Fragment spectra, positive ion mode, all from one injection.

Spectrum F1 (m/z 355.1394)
291.123 : 1000 "C16H19O5+"
337.130 : 818
319.118 : 818 "C17H19O6+"
273.112 : 781 "C16H17O4+"
245.118 : 678 "C15H17O3+"
203.107 : 530 "C13H15O2+"
309.134 : 497 "C16H21O6+"
231.102 : 494 "C14H15O3+"
227.107 : 437 "C15H15O2+"
161.096 : 427 "C11H13O+"
217.122 : 425 "C14H17O2+"
157.101 : 420 "C12H13+"
189.091 : 408 "C12H13O2+"
187.112 : 401 "C13H15O+"
301.107 : 399 "C17H17O5+"
154.087 : 398
109.065 : 397 "C7H9O+"
263.127 : 396
185.096 : 376 "C13H13O+"
319.155 : 375
355.137 : 370 "C17H23O8+ precursor"
159.081 : 364 "C11H11O+"
199.112 : 363 "C14H15O+"
145.101 : 356
217.086 : 356 "C13H13O3+"
229.122 : 343 "C15H17O2+"
173.096 : 342 "C12H13O+"
175.076 : 334 "C11H11O2+"
273.149 : 311
119.086 : 308 "C9H11+"
213.092 : 307 "C14H13O2+"
191.106 : 303 "C12H15O2+"
247.133 : 302 "C15H19O3+"
277.108 : 301
131.086 : 298 "C10H11+"
107.086 : 297 "C8H11+"
Call: Likely formula C17H22O8 ([M+H]+, ion C17H23O8+). (p = 0.94). RT = 4.3 min

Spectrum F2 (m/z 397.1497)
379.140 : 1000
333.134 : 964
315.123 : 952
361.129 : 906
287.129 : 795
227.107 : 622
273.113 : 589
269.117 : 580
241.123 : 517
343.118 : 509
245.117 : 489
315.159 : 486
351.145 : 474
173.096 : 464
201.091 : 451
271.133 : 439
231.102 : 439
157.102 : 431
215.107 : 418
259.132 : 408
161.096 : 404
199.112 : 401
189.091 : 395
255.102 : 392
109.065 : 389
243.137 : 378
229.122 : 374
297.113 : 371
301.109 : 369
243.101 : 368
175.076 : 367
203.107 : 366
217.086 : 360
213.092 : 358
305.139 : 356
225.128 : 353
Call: Unassigned. RT = 4.3 min

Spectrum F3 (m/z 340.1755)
208.119 : 1000 "C8H18NO5+"
250.130 : 708
294.170 : 659 "C16H24NO4+"
266.102 : 450 "C13H16NO5+"
280.141 : 421
248.092 : 328
322.129 : 159
206.081 : 150 "C11H12NO3+"
226.144 : 123 "C12H20NO3+"
94.065 : 104 "C6H8N+"
181.072 : 102
88.039 : 85 "C3H6NO2+"
162.091 : 81 "C10H12NO+"
276.124 : 79
322.167 : 76
308.113 : 75
294.135 : 70 "C15H20NO5+"
322.238 : 66
305.139 : 65 "C17H21O5+"
290.102 : 65
304.120 : 61
95.086 : 61 "C7H11+"
154.086 : 61 "C8H12NO2+"
323.151 : 53
280.226 : 50
262.109 : 48
119.086 : 46 "C9H11+"
305.102 : 45
145.101 : 45
323.113 : 45
128.070 : 44 "C6H10NO2+"
180.102 : 43 "C10H14NO2+"
280.119 : 41 "C14H18NO5+"
248.129 : 41 "C14H18NO3+"
287.128 : 37
173.096 : 37
Call: Composition C17H26NO6+; not identified further. (p = 0.98). RT = 4.3 min

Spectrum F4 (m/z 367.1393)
303.123 : 1000 "C17H19O5+"
349.129 : 971 "C18H21O7+"
367.141 : 916 "C18H23O8+ precursor"
331.118 : 738 "C18H19O6+"
257.117 : 687 "C16H17O3+"
285.113 : 646 "C17H17O4+"
275.128 : 540 "C16H19O4+"
321.136 : 516
331.155 : 503
229.122 : 493 "C15H17O2+"
215.107 : 490 "C14H15O2+"
285.149 : 488
349.170 : 476
243.102 : 464 "C15H15O3+"
201.091 : 427 "C13H13O2+"
187.112 : 413 "C13H15O+"
261.112 : 406 "C15H17O4+"
303.159 : 399
173.096 : 390 "C12H13O+"
199.112 : 382 "C14H15O+"
289.108 : 370 "C16H17O5+"
203.107 : 358 "C13H15O2+"
259.133 : 358 "C16H19O3+"
243.138 : 350 "C16H19O2+"
217.122 : 349 "C14H17O2+"
211.112 : 345 "C15H15O+"
135.080 : 344
161.096 : 342 "C11H13O+"
159.081 : 331 "C11H11O+"
164.070 : 327
171.117 : 324 "C13H15+"
119.086 : 324 "C9H11+"
241.122 : 321 "C16H17O2+"
145.101 : 316
157.101 : 309 "C12H13+"
175.076 : 309 "C11H11O2+"
Call: Composition C18H23O8+; not identified further. (p = 0.99). RT = 4.5 min

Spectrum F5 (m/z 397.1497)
333.134 : 1000 "C18H21O6+"
379.137 : 877
315.123 : 864 "C18H19O5+"
361.129 : 827 "C19H21O7+"
287.128 : 785 "C17H19O4+"
273.112 : 700 "C16H17O4+"
351.145 : 618 "C18H23O7+"
397.150 : 613 "C19H25O9+ precursor"
269.118 : 601 "C17H17O3+"
227.107 : 537 "C15H15O2+"
241.123 : 530 "C16H17O2+"
173.096 : 516 "C12H13O+"
199.112 : 501 "C14H15O+"
319.119 : 491
245.118 : 485 "C15H17O3+"
109.065 : 477 "C7H9O+"
343.118 : 467 "C19H19O6+"
255.102 : 449 "C16H15O3+"
213.091 : 426 "C14H13O2+"
157.102 : 422 "C12H13+"
243.138 : 420 "C16H19O2+"
163.075 : 418 "C10H11O2+"
297.113 : 411 "C18H17O4+"
361.166 : 410
161.096 : 409 "C11H13O+"
231.101 : 406 "C14H15O3+"
215.107 : 403 "C14H15O2+"
83.049 : 400 "C5H7O+"
315.159 : 396
229.122 : 395 "C15H17O2+"
203.106 : 395 "C13H15O2+"
135.081 : 394
259.133 : 387 "C16H19O3+"
291.124 : 381 "C16H19O5+"
159.081 : 380 "C11H11O+"
187.112 : 374 "C13H15O+"
Call: Likely formula C19H24O9 ([M+H]+, ion C19H25O9+). (p = 0.96). RT = 4.5 min

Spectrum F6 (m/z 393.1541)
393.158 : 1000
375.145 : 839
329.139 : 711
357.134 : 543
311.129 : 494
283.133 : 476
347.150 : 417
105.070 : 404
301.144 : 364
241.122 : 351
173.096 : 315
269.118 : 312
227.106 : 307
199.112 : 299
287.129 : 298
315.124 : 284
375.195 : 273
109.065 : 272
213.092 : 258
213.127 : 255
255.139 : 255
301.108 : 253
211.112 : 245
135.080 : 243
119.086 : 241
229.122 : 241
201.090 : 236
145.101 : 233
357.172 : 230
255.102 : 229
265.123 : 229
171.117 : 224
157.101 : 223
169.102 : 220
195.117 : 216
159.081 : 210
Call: No confident match or formula. RT = 4.5 min

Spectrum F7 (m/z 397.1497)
333.134 : 1000 "C18H21O6+"
315.123 : 970 "C18H19O5+"
361.128 : 943 "C19H21O7+"
379.136 : 882
287.128 : 802 "C17H19O4+"
397.149 : 577 "C19H25O9+ precursor"
315.159 : 564
351.143 : 539
361.166 : 528
319.118 : 510 "C17H19O6+"
173.096 : 507 "C12H13O+"
241.123 : 503 "C16H17O2+"
227.107 : 496 "C15H15O2+"
269.118 : 479 "C17H17O3+"
245.117 : 477 "C15H17O3+"
189.091 : 472 "C12H13O2+"
109.065 : 469 "C7H9O+"
273.113 : 462 "C16H17O4+"
203.107 : 454 "C13H15O2+"
305.139 : 444 "C17H21O5+"
343.155 : 442
301.107 : 434 "C17H17O5+"
217.122 : 429 "C14H17O2+"
229.122 : 428 "C15H17O2+"
343.117 : 426 "C19H19O6+"
95.049 : 423 "C6H7O+"
259.134 : 420 "C16H19O3+"
215.107 : 418 "C14H15O2+"
157.101 : 412 "C12H13+"
291.123 : 407 "C16H19O5+"
199.112 : 403 "C14H15O+"
271.133 : 392 "C17H19O3+"
183.117 : 387 "C14H15+"
187.112 : 385 "C13H15O+"
83.049 : 383 "C5H7O+"
243.138 : 382 "C16H19O2+"
Call: Likely formula C19H24O9 ([M+H]+, ion C19H25O9+). (p = 0.95). RT = 4.6 min

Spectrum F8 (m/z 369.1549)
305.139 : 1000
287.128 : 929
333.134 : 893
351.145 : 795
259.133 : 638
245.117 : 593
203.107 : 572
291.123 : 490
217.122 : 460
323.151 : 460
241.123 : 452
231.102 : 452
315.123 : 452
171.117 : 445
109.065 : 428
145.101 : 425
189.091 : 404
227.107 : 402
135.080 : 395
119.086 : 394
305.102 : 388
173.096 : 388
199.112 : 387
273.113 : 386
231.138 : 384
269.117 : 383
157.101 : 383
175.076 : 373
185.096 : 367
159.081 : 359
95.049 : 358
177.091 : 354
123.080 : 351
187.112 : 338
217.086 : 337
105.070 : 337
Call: Not annotated. RT = 4.6 min

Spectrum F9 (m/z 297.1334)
233.117 : 1000 "C14H17O3+"
251.128 : 729 "C14H19O4+"
205.122 : 447 "C13H17O2+"
297.132 : 336 "C15H21O6+ precursor"
279.123 : 312 "C15H19O5+"
215.107 : 218 "C14H15O2+"
137.060 : 202 "C8H9O2+"
83.049 : 185 "C5H7O+"
97.065 : 165 "C6H9O+"
187.112 : 153 "C13H15O+"
191.107 : 153 "C12H15O2+"
173.096 : 118 "C12H13O+"
125.060 : 110 "C7H9O2+"
261.112 : 94 "C15H17O4+"
109.065 : 87 "C7H9O+"
177.127 : 81 "C12H17O+"
159.117 : 73
235.133 : 71 "C14H19O3+"
219.101 : 70 "C13H15O3+"
177.091 : 58 "C11H13O2+"
145.101 : 54
163.112 : 52 "C11H15O+"
119.086 : 52 "C9H11+"
135.080 : 52
189.127 : 50 "C13H17O+"
107.086 : 48 "C8H11+"
99.044 : 48 "C5H7O2+"
237.111 : 48
217.122 : 47 "C14H17O2+"
163.076 : 47 "C10H11O2+"
93.070 : 47 "C7H9+"
95.049 : 46 "C6H7O+"
123.080 : 46 "C8H11O+"
105.070 : 46 "C8H9+"
159.081 : 46 "C11H11O+"
133.101 : 43
Call: Likely formula C15H20O6 ([M+H]+, ion C15H21O6+). (p = 0.99). RT = 4.7 min

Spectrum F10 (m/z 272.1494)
165.091 : 1000 "C10H13O2+"
90.055 : 581 "C3H8NO2+"
137.096 : 546 "C9H13O+"
254.139 : 401 "C13H20NO4+"
226.144 : 338 "C12H20NO3+"
139.075 : 178 "C8H11O2+"
109.101 : 130 "C8H13+"
95.086 : 101 "C7H11+"
155.107 : 69 "C9H15O2+"
182.082 : 59 "C9H12NO3+"
237.112 : 57 "C13H17O4+"
255.123 : 55 "C13H19O5+"
183.102 : 54 "C10H15O3+"
208.133 : 40 "C12H18NO2+"
123.080 : 37
240.123 : 35
191.107 : 31
119.085 : 28
209.117 : 27
201.112 : 27
147.080 : 26
219.102 : 26
109.065 : 26
121.101 : 25
95.049 : 24
141.091 : 23
195.102 : 23
107.086 : 23
93.070 : 22
177.091 : 21
167.106 : 21
149.096 : 21
155.070 : 21
Call: Composition C13H22NO5+; not identified further. Likely class: Carboxylic acids and derivatives. (p = 1.00). RT = 4.7 min

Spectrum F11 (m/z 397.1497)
333.134 : 1000 "C18H21O6+"
379.137 : 923
315.123 : 905 "C18H19O5+"
287.128 : 837 "C17H19O4+"
361.129 : 755 "C19H21O7+"
351.146 : 601
241.123 : 542 "C16H17O2+"
231.101 : 533 "C14H15O3+"
109.065 : 508 "C7H9O+"
245.117 : 507 "C15H17O3+"
273.113 : 506 "C16H17O4+"
95.049 : 486 "C6H7O+"
361.166 : 471
269.117 : 453 "C17H17O3+"
305.139 : 449 "C17H21O5+"
187.112 : 447 "C13H15O+"
315.160 : 439
189.091 : 435 "C12H13O2+"
343.155 : 430
215.106 : 427 "C14H15O2+"
161.096 : 426 "C11H13O+"
185.096 : 416 "C13H13O+"
119.086 : 412 "C9H11+"
319.119 : 411 "C17H19O6+"
397.145 : 411 "C19H25O9+ precursor"
135.080 : 409
217.122 : 408 "C14H17O2+"
291.124 : 406 "C16H19O5+"
227.108 : 405 "C15H15O2+"
259.134 : 403 "C16H19O3+"
343.118 : 398 "C19H19O6+"
145.101 : 397
173.096 : 392 "C12H13O+"
243.138 : 391 "C16H19O2+"
107.086 : 389 "C8H11+"
157.101 : 386 "C12H13+"
Call: Likely formula C19H24O9 ([M+H]+, ion C19H25O9+). (p = 0.95). RT = 4.7 min

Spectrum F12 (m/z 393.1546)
127.039 : 1000 "C6H7O3+"
145.050 : 680 "C6H9O4+"
393.156 : 463 "C20H25O8+ precursor"
375.142 : 360
329.139 : 345 "C19H21O5+"
283.133 : 219 "C18H19O3+"
311.128 : 212 "C19H19O4+"
301.144 : 211 "C18H21O4+"
357.134 : 210 "C20H21O6+"
347.150 : 198
255.138 : 193 "C17H19O2+"
241.122 : 187 "C16H17O2+"
269.118 : 176 "C17H17O3+"
227.107 : 147 "C15H15O2+"
357.172 : 144
171.117 : 143 "C13H15+"
173.096 : 137 "C12H13O+"
287.128 : 136 "C17H19O4+"
375.183 : 134
95.049 : 133 "C6H7O+"
157.101 : 133 "C12H13+"
109.065 : 130 "C7H9O+"
215.106 : 127 "C14H15O2+"
213.128 : 123 "C15H17O+"
135.081 : 121
119.086 : 119 "C9H11+"
201.091 : 119 "C13H13O2+"
315.124 : 117
199.112 : 116 "C14H15O+"
131.086 : 115 "C10H11+"
189.091 : 111 "C12H13O2+"
237.128 : 111 "C17H17O+"
123.080 : 109 "C8H11O+"
185.096 : 108 "C13H13O+"
225.128 : 106 "C16H17O+"
333.135 : 105
Call: Composition C20H25O8+; not identified further. (p = 1.00). RT = 4.8 min

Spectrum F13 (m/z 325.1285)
307.119 : 1000 "C16H19O6+"
261.113 : 887 "C15H17O4+"
325.128 : 739 "C16H21O7+ precursor"
233.117 : 737 "C14H17O3+"
279.122 : 667
215.107 : 630 "C14H15O2+"
219.101 : 621 "C13H15O3+"
173.096 : 599 "C12H13O+"
289.108 : 561 "C16H17O5+"
289.144 : 530
201.091 : 508 "C13H13O2+"
187.111 : 481 "C13H15O+"
145.101 : 475
243.101 : 461 "C15H15O3+"
191.107 : 448 "C12H15O2+"
307.156 : 427
243.138 : 400
177.091 : 398 "C11H13O2+"
109.065 : 394 "C7H9O+"
261.149 : 389
161.096 : 386 "C11H13O+"
247.095 : 385
159.117 : 377
195.062 : 374
107.086 : 374 "C8H11+"
175.112 : 372 "C12H15O+"
159.080 : 368 "C11H11O+"
184.043 : 366
119.086 : 362 "C9H11+"
217.122 : 360 "C14H17O2+"
205.123 : 356 "C13H17O2+"
121.065 : 339 "C8H9O+"
149.096 : 335 "C10H13O+"
105.070 : 331 "C8H9+"
131.086 : 330 "C10H11+"
205.086 : 327 "C12H13O3+"
Call: Likely formula C16H20O7 ([M+H]+, ion C16H21O7+). (p = 0.84). RT = 4.8 min

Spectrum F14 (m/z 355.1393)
291.123 : 1000 "C16H19O5+"
337.129 : 742 "C17H21O7+"
273.113 : 706 "C16H17O4+"
319.118 : 697 "C17H19O6+"
245.117 : 590 "C15H17O3+"
231.102 : 578 "C14H15O3+"
319.155 : 548
203.107 : 536 "C13H15O2+"
309.133 : 510 "C16H21O6+"
217.122 : 499 "C14H17O2+"
273.148 : 470
263.128 : 462 "C15H19O4+"
173.096 : 436 "C12H13O+"
161.097 : 389 "C11H13O+"
337.166 : 389
187.112 : 380 "C13H15O+"
189.091 : 380 "C12H13O2+"
109.065 : 379 "C7H9O+"
355.138 : 378 "C17H23O8+ precursor"
157.101 : 378 "C12H13+"
159.117 : 378
145.101 : 377
301.144 : 377
177.091 : 359 "C11H13O2+"
249.111 : 352
199.111 : 349 "C14H15O+"
133.101 : 346
175.112 : 345 "C12H15O+"
227.107 : 345 "C15H15O2+"
217.086 : 337 "C13H13O3+"
277.108 : 333 "C15H17O5+"
171.117 : 332 "C13H15+"
301.107 : 331 "C17H17O5+"
247.133 : 326 "C15H19O3+"
107.086 : 323 "C8H11+"
231.138 : 320 "C15H19O2+"
Call: Likely formula C17H22O8 ([M+H]+, ion C17H23O8+). (p = 0.93). RT = 4.8 min

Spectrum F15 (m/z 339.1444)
275.129 : 1000 "C16H19O4+"
339.144 : 892 "C17H23O7+ precursor"
321.134 : 813 "C17H21O6+"
229.122 : 714 "C15H17O2+"
303.123 : 694 "C17H19O5+"
215.107 : 634 "C14H15O2+"
293.139 : 599 "C16H21O5+"
257.117 : 548 "C16H17O3+"
173.096 : 485 "C12H13O+"
187.112 : 479 "C13H15O+"
159.117 : 455
275.100 : 438
303.160 : 438
105.070 : 437 "C8H9+"
119.086 : 419 "C9H11+"
233.117 : 419 "C14H17O3+"
247.133 : 414 "C15H19O3+"
321.171 : 399
161.096 : 381 "C11H13O+"
272.091 : 380
145.101 : 376
201.091 : 366 "C13H13O2+"
261.111 : 366
201.127 : 362 "C14H17O+"
159.081 : 356 "C11H11O+"
157.101 : 353 "C12H13+"
177.091 : 345 "C11H13O2+"
189.091 : 341 "C12H13O2+"
109.065 : 339 "C7H9O+"
175.112 : 335 "C12H15O+"
171.117 : 333 "C13H15+"
131.086 : 327 "C10H11+"
205.122 : 324 "C13H17O2+"
133.101 : 321
219.101 : 316 "C13H15O3+"
231.138 : 308 "C15H19O2+"
Call: Likely formula C17H22O7 ([M+H]+, ion C17H23O7+). (p = 0.93). RT = 4.8 min

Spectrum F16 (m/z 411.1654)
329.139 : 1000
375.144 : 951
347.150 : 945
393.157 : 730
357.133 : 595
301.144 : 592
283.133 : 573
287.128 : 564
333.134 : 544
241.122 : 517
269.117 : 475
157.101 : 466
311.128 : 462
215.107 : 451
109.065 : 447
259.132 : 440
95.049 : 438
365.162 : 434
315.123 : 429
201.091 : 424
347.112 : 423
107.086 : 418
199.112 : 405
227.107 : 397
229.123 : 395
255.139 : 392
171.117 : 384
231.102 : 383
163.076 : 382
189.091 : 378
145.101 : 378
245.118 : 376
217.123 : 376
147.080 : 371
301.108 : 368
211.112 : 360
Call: No confident match or formula. RT = 4.8 min

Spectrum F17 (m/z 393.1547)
393.156 : 1000 "C20H25O8+ precursor"
329.139 : 590 "C19H21O5+"
375.147 : 541
357.133 : 463 "C20H21O6+"
347.151 : 403
311.128 : 373 "C19H19O4+"
283.133 : 358 "C18H19O3+"
241.123 : 331 "C16H17O2+"
301.145 : 327 "C18H21O4+"
255.138 : 296 "C17H19O2+"
269.118 : 282 "C17H17O3+"
287.128 : 268 "C17H19O4+"
375.186 : 248
229.122 : 235 "C15H17O2+"
199.112 : 227 "C14H15O+"
157.101 : 224 "C12H13+"
311.164 : 219
95.049 : 219 "C6H7O+"
315.124 : 216 "C18H19O5+"
173.096 : 212 "C12H13O+"
171.117 : 210 "C13H15+"
135.080 : 209
195.117 : 207 "C15H15+"
357.174 : 207
333.135 : 204
185.096 : 197 "C13H13O+"
145.101 : 194
197.133 : 190 "C15H17+"
93.070 : 188 "C7H9+"
203.107 : 184 "C13H15O2+"
211.112 : 182 "C15H15O+"
329.175 : 182
301.112 : 180
201.091 : 180 "C13H13O2+"
213.092 : 178 "C14H13O2+"
143.086 : 177 "C11H11+"
Call: Composition C20H25O8+; not identified further. (p = 1.00). RT = 4.9 min

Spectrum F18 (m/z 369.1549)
351.145 : 1000 "C18H23O7+"
287.128 : 831 "C17H19O4+"
333.134 : 807 "C18H21O6+"
305.139 : 793 "C17H21O5+"
259.133 : 676 "C16H19O3+"
245.118 : 610 "C15H17O3+"
369.153 : 574 "C18H25O8+ precursor"
291.124 : 465 "C16H19O5+"
315.123 : 438 "C18H19O5+"
231.138 : 428 "C15H19O2+"
241.123 : 416 "C16H17O2+"
227.107 : 416 "C15H15O2+"
189.091 : 415 "C12H13O2+"
217.123 : 413 "C14H17O2+"
203.107 : 387 "C13H15O2+"
109.065 : 384 "C7H9O+"
161.096 : 372 "C11H13O+"
173.096 : 372 "C12H13O+"
199.112 : 369 "C14H15O+"
323.150 : 367 "C17H23O6+"
213.127 : 356 "C15H17O+"
123.080 : 353 "C8H11O+"
119.086 : 351 "C9H11+"
231.102 : 350 "C14H15O3+"
157.101 : 350 "C12H13+"
93.070 : 343 "C7H9+"
269.118 : 337 "C17H17O3+"
133.101 : 335
145.101 : 334
277.144 : 331 "C16H21O4+"
273.113 : 326 "C16H17O4+"
159.117 : 322
107.086 : 320 "C8H11+"
135.080 : 320
177.091 : 311 "C11H13O2+"
95.049 : 304 "C6H7O+"
Call: Likely formula C18H24O8 ([M+H]+, ion C18H25O8+). (p = 0.97). RT = 4.9 min

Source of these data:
Source given for the study: environmental samples
Mass spectrometer: Q Exactive
Run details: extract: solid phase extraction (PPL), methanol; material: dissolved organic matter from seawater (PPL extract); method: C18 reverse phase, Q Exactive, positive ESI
Title: Lab ETNP 2017 and 2018
Repository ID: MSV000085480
